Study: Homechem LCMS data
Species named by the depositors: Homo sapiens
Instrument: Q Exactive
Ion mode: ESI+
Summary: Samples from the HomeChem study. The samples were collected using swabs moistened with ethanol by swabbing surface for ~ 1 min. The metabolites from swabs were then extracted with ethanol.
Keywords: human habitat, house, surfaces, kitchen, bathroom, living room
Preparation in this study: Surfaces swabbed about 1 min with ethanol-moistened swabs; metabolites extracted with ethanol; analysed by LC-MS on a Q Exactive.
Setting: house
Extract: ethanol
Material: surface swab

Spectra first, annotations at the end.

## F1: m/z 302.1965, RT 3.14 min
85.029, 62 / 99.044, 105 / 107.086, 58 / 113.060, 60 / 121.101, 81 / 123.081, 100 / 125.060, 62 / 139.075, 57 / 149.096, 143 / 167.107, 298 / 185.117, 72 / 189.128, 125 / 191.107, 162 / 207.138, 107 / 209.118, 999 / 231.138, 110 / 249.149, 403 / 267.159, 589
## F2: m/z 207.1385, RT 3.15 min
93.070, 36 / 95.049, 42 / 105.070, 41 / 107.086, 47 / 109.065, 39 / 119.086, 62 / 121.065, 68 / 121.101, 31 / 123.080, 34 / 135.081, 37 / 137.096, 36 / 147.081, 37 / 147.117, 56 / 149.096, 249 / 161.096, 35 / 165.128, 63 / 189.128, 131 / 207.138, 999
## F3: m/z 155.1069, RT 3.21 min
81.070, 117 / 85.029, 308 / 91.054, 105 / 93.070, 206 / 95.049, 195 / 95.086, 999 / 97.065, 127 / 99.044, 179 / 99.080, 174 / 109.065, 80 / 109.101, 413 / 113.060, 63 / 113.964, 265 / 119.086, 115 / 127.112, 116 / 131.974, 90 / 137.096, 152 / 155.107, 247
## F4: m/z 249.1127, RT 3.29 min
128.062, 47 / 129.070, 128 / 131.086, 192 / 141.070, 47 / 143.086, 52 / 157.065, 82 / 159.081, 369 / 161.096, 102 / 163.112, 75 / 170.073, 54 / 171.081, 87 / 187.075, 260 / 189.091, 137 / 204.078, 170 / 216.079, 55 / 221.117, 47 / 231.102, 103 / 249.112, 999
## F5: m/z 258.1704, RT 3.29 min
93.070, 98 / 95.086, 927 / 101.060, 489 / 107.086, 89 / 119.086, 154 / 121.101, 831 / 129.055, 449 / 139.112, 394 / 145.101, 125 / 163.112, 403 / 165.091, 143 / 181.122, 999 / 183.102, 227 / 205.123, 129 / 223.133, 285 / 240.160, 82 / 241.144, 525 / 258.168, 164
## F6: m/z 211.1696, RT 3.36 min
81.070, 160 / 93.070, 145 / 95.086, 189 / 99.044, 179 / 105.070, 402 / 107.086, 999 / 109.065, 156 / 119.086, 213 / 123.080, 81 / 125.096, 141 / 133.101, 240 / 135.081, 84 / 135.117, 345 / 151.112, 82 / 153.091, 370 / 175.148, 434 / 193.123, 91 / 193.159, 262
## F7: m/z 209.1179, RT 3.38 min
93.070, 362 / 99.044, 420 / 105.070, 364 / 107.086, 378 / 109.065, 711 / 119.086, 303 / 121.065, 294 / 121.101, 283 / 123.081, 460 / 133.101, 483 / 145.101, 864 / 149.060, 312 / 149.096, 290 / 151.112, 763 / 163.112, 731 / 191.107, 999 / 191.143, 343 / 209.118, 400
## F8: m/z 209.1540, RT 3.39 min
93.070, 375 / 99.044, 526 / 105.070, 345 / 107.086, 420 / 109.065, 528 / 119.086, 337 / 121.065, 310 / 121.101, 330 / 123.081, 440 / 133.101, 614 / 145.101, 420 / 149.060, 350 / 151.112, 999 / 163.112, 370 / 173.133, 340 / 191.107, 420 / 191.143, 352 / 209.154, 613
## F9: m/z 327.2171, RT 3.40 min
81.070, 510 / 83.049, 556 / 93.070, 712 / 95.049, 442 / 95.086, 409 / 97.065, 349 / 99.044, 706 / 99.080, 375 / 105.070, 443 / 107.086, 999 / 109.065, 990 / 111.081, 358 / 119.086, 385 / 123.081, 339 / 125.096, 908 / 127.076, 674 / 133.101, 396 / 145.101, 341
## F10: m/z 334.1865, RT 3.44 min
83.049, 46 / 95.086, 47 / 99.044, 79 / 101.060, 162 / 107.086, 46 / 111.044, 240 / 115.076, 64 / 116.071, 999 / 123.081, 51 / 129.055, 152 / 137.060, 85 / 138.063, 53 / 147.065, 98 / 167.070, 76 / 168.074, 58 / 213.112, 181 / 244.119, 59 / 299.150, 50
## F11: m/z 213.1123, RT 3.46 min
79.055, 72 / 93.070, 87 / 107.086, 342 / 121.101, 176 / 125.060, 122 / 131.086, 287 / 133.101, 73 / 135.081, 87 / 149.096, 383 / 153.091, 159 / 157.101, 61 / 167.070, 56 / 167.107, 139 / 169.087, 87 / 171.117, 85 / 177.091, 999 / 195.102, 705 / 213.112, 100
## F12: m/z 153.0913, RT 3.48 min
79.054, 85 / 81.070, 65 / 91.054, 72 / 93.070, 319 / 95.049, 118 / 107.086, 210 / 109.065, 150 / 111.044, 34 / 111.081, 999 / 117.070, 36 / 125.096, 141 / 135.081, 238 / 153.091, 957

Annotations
F1 (302.1965): The ion is C15H28NO5+. Confidence 1.00.
Peak assignments: m/z 267.159 C15H23O4+ loss of H2O + NH3; m/z 249.149 C15H21O3+ loss of 2 H2O + NH3; m/z 231.138 C15H19O2+ loss of H9NO3; m/z 209.118 C12H17O3+ loss of C3H11NO2; m/z 207.138 C13H19O2+ loss of C2H9NO3; m/z 191.107 C12H15O2+ loss of C3H13NO3; m/z 189.128 C13H17O+ loss of C2H11NO4; m/z 185.117 C10H17O3+ loss of C5H11NO2; m/z 167.107 C10H15O2+ loss of C5H13NO3; m/z 149.096 C10H13O+ loss of C5H15NO4; m/z 139.075 C8H11O2+ loss of C7H17NO3; m/z 125.060 C7H9O2+ loss of C8H19NO3; m/z 123.081 C8H11O+ loss of C7H17NO4; m/z 121.101 C9H13+ loss of C6H15NO5; m/z 113.060 C6H9O2+ loss of C9H19NO3; m/z 107.086 C8H11+ loss of C7H17NO5; m/z 99.044 C5H7O2+; m/z 85.029 C4H5O2+
F2 (207.1385): The ion is C13H19O2+.
Peak assignments: m/z 207.138 precursor; m/z 189.128 C13H17O+ loss of H2O; m/z 165.128 C11H17O+ loss of C2H2O; m/z 161.096 C11H13O+ loss of C2H6O; m/z 149.096 C10H13O+ loss of C3H6O; m/z 147.117 C11H15+ loss of C2H4O2; m/z 147.081 C10H11O+ loss of C3H8O; m/z 137.096 C9H13O+ loss of C4H6O; m/z 135.081 C9H11O+ loss of C4H8O; m/z 123.080 C8H11O+ loss of C5H8O; m/z 121.101 C9H13+ loss of C4H6O2; m/z 121.065 C8H9O+ loss of C5H10O; m/z 119.086 C9H11+ loss of C4H8O2; m/z 109.065 C7H9O+ loss of C6H10O; m/z 107.086 C8H11+ loss of C5H8O2; m/z 105.070 C8H9+ loss of C5H10O2; m/z 95.049 C6H7O+ loss of C7H12O; m/z 93.070 C7H9+ loss of C6H10O2
F3 (155.1069): The ion is C9H15O2+. Confidence 1.00.
Peak assignments: m/z 155.107 precursor; m/z 137.096 C9H13O+ loss of H2O; m/z 127.112 C8H15O+ loss of CO; m/z 119.086 C9H11+ loss of 2 H2O; m/z 113.060 C6H9O2+ loss of C3H6; m/z 109.101 C8H13+ loss of CH2O2; m/z 109.065 C7H9O+ loss of C2H6O; m/z 99.080 C6H11O+ loss of C3H4O; m/z 99.044 C5H7O2+ loss of C4H8; m/z 97.065 C6H9O+ loss of C3H6O; m/z 95.086 C7H11+ loss of C2H4O2; m/z 95.049 C6H7O+ loss of C3H8O; m/z 93.070 C7H9+ loss of C2H6O2; m/z 91.054 C7H7+ loss of C2H8O2; m/z 85.029 C4H5O2+ loss of C5H10; m/z 81.070 C6H9+ loss of C3H6O2
F4 (249.1127): The ion is C14H17O4+. Confidence 1.00.
Peak assignments: m/z 249.112 precursor; m/z 231.102 C14H15O3+ loss of H2O; m/z 221.117 C13H17O3+ loss of CO; m/z 216.079 C13H12O3+•; m/z 204.078 C12H12O3+•; m/z 189.091 C12H13O2+ loss of C2H4O2; m/z 187.075 C12H11O2+ loss of C2H6O2; m/z 171.081 C12H11O+ loss of C2H6O3; m/z 170.073 C12H10O+•; m/z 163.112 C11H15O+ loss of C3H2O3; m/z 161.096 C11H13O+ loss of C3H4O3; m/z 159.081 C11H11O+ loss of C3H6O3; m/z 157.065 C11H9O+ loss of C3H8O3; m/z 143.086 C11H11+ loss of C3H6O4; m/z 141.070 C11H9+ loss of C3H8O4; m/z 131.086 C10H11+ loss of C4H6O4; m/z 129.070 C10H9+ loss of C4H8O4; m/z 128.062 C10H8+•
F5 (258.1704): The ion is C13H24NO4+. Confidence 1.00.
Peak assignments: m/z 258.168 precursor; m/z 241.144 C13H21O4+ loss of NH3; m/z 240.160 C13H22NO3+ loss of H2O; m/z 223.133 C13H19O3+ loss of H2O + NH3; m/z 205.123 C13H17O2+ loss of 2 H2O + NH3; m/z 183.102 C10H15O3+ loss of C3H9NO; m/z 181.122 C11H17O2+ loss of C2H7NO2; m/z 165.091 C10H13O2+ loss of C3H11NO2; m/z 163.112 C11H15O+ loss of C2H9NO3; m/z 145.101 C11H13+ loss of C2H11NO4; m/z 139.112 C9H15O+ loss of C4H9NO3; m/z 129.055 C6H9O3+ loss of C7H15NO; m/z 121.101 C9H13+ loss of C4H11NO4; m/z 119.086 C9H11+ loss of C4H13NO4; m/z 107.086 C8H11+ loss of C5H13NO4; m/z 101.060 C5H9O2+ loss of C8H15NO2; m/z 95.086 C7H11+ loss of C6H13NO4; m/z 93.070 C7H9+ loss of C6H15NO4
F6 (211.1696): Ion C13H23O2+, likely [M+H]+ of C13H22O2; structure open. Confidence 0.90.
Peak assignments: m/z 193.159 C13H21O+ loss of H2O; m/z 175.148 C13H19+ loss of 2 H2O; m/z 153.091 C9H13O2+ loss of C4H10; m/z 151.112 C10H15O+ loss of C3H8O; m/z 135.117 C10H15+ loss of C3H8O2; m/z 133.101 C10H13+ loss of C3H10O2; m/z 123.080 C8H11O+ loss of C5H12O; m/z 109.065 C7H9O+ loss of C6H14O; m/z 107.086 C8H11+ loss of C5H12O2; m/z 105.070 C8H9+ loss of C5H14O2; m/z 99.044 C5H7O2+ loss of C8H16; m/z 95.086 C7H11+ loss of C6H12O2; m/z 93.070 C7H9+ loss of C6H14O2; m/z 81.070 C6H9+ loss of C7H14O2
Candidates for C13H22O2 [M+H]+, with the chance of each: CC(=O)CCC=C(C)CCC(=O)C(C)C (in silico), p=0.09; C=C1CCC(O)C(C)(C)C1CCC(C)=O, p=0.07; 4-(4-hydroxy-2,6,6-trimethylcyclohexen-1-yl)butan-2-one, CC(=O)CCC1=C(C)CC(O)CC1(C)C, p=0.04; none of these, p=0.80
F7 (209.1179): The ion is C12H17O3+. Confidence 1.00.
Peak assignments: m/z 209.118 precursor; m/z 191.107 C12H15O2+ loss of H2O; m/z 163.112 C11H15O+ loss of CH2O2; m/z 151.112 C10H15O+ loss of C2H2O2; m/z 149.096 C10H13O+ loss of C2H4O2; m/z 149.060 C9H9O2+ loss of C3H8O; m/z 145.101 C11H13+ loss of CH2O2 + H2O; m/z 133.101 C10H13+ loss of C2H4O3; m/z 123.081 C8H11O+ loss of C4H6O2; m/z 121.101 C9H13+ loss of C3H4O3; m/z 121.065 C8H9O+ loss of C4H8O2; m/z 119.086 C9H11+ loss of C3H6O3; m/z 109.065 C7H9O+ loss of C5H8O2; m/z 107.086 C8H11+ loss of C4H6O3; m/z 105.070 C8H9+ loss of C4H8O3; m/z 99.044 C5H7O2+ loss of C7H10O; m/z 93.070 C7H9+ loss of C5H8O3
F8 (209.1540): The ion is C13H21O2+. Confidence 1.00.
Peak assignments: m/z 209.154 precursor; m/z 191.143 C13H19O+ loss of H2O; m/z 173.133 C13H17+ loss of 2 H2O; m/z 163.112 C11H15O+ loss of C2H6O; m/z 151.112 C10H15O+ loss of C3H6O; m/z 145.101 C11H13+ loss of C2H8O2; m/z 133.101 C10H13+ loss of C3H8O2; m/z 123.081 C8H11O+ loss of C5H10O; m/z 121.101 C9H13+ loss of C4H8O2; m/z 121.065 C8H9O+ loss of C5H12O; m/z 119.086 C9H11+ loss of C4H10O2; m/z 109.065 C7H9O+ loss of C6H12O; m/z 107.086 C8H11+ loss of C5H10O2; m/z 105.070 C8H9+ loss of C5H12O2; m/z 99.044 C5H7O2+ loss of C8H14; m/z 93.070 C7H9+ loss of C6H12O2
F9 (327.2171): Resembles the [M+H-H2O]+ spectrum of FA 18:3;O2 (m/z 293.2111); the precursor differs by +H2O2. That gives C18H31O5+. The scaffold is a hypothesis.
Peak assignments: m/z 145.101 C11H13+ loss of C7H18O5; m/z 133.101 C10H13+ loss of C8H18O5; m/z 127.076 C7H11O2+; m/z 123.081 C8H11O+; m/z 119.086 C9H11+; m/z 111.081 C7H11O+; m/z 109.065 C7H9O+; m/z 107.086 C8H11+; m/z 105.070 C8H9+; m/z 97.065 C6H9O+; m/z 95.086 C7H11+; m/z 95.049 C6H7O+; m/z 93.070 C7H9+; m/z 83.049 C5H7O+; m/z 81.070 C6H9+
F10 (334.1865): Tentative composition C15H28NO7+.
Peak assignments: m/z 299.150 C15H23O6+ loss of H2O + NH3; m/z 244.119 C11H18NO5+ loss of C4H10O2; m/z 213.112 C11H17O4+ loss of C4H11NO3; m/z 167.070 C9H11O3+ loss of C6H17NO4; m/z 147.065 C6H11O4+ loss of C9H17NO3; m/z 137.060 C8H9O2+ loss of C7H19NO5; m/z 129.055 C6H9O3+; m/z 123.081 C8H11O+; m/z 115.076 C6H11O2+; m/z 111.044 C6H7O2+; m/z 107.086 C8H11+; m/z 101.060 C5H9O2+; m/z 99.044 C5H7O2+; m/z 95.086 C7H11+; m/z 83.049 C5H7O+
F11 (213.1123): The ion is C11H17O4+.
Peak assignments: m/z 213.112 precursor; m/z 195.102 C11H15O3+ loss of H2O; m/z 177.091 C11H13O2+ loss of 2 H2O; m/z 169.087 C9H13O3+ loss of C2H4O; m/z 167.107 C10H15O2+ loss of CH2O2; m/z 167.070 C9H11O3+ loss of C2H6O; m/z 153.091 C9H13O2+ loss of C2H4O2; m/z 149.096 C10H13O+ loss of CH2O2 + H2O; m/z 135.081 C9H11O+ loss of C2H6O3; m/z 133.101 C10H13+ loss of CH4O4; m/z 131.086 C10H11+ loss of CH6O4; m/z 125.060 C7H9O2+ loss of C4H8O2; m/z 121.101 C9H13+ loss of C2H4O4; m/z 107.086 C8H11+ loss of C3H6O4; m/z 93.070 C7H9+ loss of C4H8O4; m/z 79.055 C6H7+ loss of C5H10O4
F12 (153.0913): The ion is C9H13O2+. Confidence 1.00.
Peak assignments: m/z 153.091 precursor; m/z 135.081 C9H11O+ loss of H2O; m/z 111.081 C7H11O+ loss of C2H2O; m/z 109.065 C7H9O+ loss of C2H4O; m/z 107.086 C8H11+ loss of CH2O2; m/z 95.049 C6H7O+ loss of C3H6O; m/z 93.070 C7H9+ loss of C2H4O2; m/z 91.054 C7H7+ loss of C2H6O2; m/z 81.070 C6H9+ loss of C3H4O2; m/z 79.054 C6H7+ loss of C3H6O2
